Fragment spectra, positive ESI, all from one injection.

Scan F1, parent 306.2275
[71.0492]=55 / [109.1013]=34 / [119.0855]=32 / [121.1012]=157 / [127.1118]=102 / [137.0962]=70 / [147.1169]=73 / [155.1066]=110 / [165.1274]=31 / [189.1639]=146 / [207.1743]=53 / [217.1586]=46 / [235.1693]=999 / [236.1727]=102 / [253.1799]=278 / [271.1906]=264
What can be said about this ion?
Peaks explained: 271.1906 C15H27O4+, 253.1799 C15H25O3+, 235.1693 C15H23O2+, 189.1639 C14H21+. C15H32NO5+; most likely C15H28O5 as [M+NH4]+. No structure assigned. (p = 0.98). Retention 3.8 min.

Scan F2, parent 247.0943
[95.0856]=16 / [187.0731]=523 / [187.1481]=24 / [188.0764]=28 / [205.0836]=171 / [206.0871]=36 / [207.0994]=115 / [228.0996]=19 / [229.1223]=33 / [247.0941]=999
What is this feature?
C12H16NaO4+; most likely C12H16O4 as [M+Na]+. No structure assigned. (p = 0.95). Retention 3.8 min.

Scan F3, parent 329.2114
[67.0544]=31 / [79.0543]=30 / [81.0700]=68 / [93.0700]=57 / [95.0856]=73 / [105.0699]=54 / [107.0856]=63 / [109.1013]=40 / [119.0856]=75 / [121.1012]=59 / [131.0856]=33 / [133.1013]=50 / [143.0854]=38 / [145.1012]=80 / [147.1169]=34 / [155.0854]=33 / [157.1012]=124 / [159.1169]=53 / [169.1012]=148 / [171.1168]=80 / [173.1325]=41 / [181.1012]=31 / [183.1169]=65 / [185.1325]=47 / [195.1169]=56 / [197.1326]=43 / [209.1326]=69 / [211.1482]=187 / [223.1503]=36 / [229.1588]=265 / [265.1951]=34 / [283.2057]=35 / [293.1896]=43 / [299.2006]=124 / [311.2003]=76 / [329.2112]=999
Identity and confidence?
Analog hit: Gitoxigenin | CC12CCC(O)CC1CCC1C2CCC2(C)C(C3=CC(=O)OC3)C(O)CC12O | [M+H-H2O]+ | delta -44.0262 | -C2H4O. Ion formula C21H29O3+. The scaffold is a hypothesis. Retention 3.8 min.

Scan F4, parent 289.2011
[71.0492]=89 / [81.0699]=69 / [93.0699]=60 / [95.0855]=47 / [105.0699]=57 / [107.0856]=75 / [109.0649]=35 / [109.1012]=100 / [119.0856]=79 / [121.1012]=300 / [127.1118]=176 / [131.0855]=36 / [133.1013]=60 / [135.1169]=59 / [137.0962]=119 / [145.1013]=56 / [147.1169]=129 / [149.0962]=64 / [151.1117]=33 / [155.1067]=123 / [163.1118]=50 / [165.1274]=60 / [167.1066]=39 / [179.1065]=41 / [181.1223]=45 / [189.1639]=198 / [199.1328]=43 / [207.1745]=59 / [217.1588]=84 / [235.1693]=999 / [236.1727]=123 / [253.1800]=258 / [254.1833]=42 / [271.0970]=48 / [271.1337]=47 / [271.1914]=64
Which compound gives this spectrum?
C15H29O5+; most likely C15H28O5 as [M+H]+. No structure assigned. (p = 0.98). Retention 3.8 min.

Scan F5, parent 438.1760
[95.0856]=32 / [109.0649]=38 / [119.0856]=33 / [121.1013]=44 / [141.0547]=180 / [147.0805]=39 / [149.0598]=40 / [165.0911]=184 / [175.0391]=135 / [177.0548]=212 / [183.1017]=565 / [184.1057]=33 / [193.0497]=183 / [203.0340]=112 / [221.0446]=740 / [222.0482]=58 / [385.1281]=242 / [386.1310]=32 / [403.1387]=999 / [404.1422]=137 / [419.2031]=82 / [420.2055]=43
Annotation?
C21H28NO9+; most likely C21H24O9 as [M+NH4]+. No structure assigned. (p = 0.99). Retention 3.9 min.

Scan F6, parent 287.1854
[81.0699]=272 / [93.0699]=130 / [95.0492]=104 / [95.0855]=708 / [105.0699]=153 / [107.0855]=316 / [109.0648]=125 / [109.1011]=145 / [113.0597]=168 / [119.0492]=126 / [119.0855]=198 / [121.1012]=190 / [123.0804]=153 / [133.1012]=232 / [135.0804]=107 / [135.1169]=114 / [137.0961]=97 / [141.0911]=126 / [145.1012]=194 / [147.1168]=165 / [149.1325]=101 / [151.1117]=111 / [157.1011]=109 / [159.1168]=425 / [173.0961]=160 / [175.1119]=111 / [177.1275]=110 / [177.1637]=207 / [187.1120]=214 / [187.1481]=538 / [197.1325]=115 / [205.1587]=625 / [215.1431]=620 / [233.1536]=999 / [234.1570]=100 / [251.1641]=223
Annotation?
Main product ions: 233.1536 C15H21O2+, 95.0855 C7H11+. C15H27O5+; most likely C15H26O5 as [M+H]+. No structure assigned. (p = 0.77). Retention 4.0 min.

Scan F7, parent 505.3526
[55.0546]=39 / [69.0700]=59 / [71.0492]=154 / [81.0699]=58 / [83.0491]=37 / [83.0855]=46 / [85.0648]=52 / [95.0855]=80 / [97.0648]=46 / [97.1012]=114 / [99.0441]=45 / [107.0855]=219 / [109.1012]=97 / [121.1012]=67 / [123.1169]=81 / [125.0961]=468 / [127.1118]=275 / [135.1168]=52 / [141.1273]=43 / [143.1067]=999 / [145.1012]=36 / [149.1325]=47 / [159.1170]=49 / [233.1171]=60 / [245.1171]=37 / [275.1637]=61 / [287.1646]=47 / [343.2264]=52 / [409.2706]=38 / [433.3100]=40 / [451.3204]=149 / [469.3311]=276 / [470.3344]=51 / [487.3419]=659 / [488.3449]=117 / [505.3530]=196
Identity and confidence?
C30H49O6+; most likely C30H48O6 as [M+H]+. No structure assigned. (p = 0.84). Retention 4.0 min.

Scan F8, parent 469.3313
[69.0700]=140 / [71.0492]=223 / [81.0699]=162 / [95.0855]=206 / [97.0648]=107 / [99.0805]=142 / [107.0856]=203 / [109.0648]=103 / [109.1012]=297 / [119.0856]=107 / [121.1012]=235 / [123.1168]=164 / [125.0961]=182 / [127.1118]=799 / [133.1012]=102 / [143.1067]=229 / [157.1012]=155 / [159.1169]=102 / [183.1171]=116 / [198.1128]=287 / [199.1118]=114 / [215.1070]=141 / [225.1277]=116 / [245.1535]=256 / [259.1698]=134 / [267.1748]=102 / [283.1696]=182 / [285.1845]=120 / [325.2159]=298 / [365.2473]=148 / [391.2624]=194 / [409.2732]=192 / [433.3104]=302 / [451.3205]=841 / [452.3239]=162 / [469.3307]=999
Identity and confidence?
Assigned ions: 451.3205 C30H43O3+, 433.3104 C30H41O2+, 325.2159 C22H29O2+, 127.1118 C8H15O+. The ion is C30H45O4+. (p = 0.99). Retention 4.1 min.

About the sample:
Sample origin: Alternaria
MS platform: Q Exactive
Study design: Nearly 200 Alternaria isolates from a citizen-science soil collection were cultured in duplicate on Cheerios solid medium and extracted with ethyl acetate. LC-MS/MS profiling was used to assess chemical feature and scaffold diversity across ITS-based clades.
This injection: time: 3 weeks; method: C18 reverse phase, positive ESI, Q Exactive; material: fungal culture extract; extract: ethyl acetate
Study: Chemical and Genetic Fungal Diversity
Keywords: LCMS, ALTERNARIA
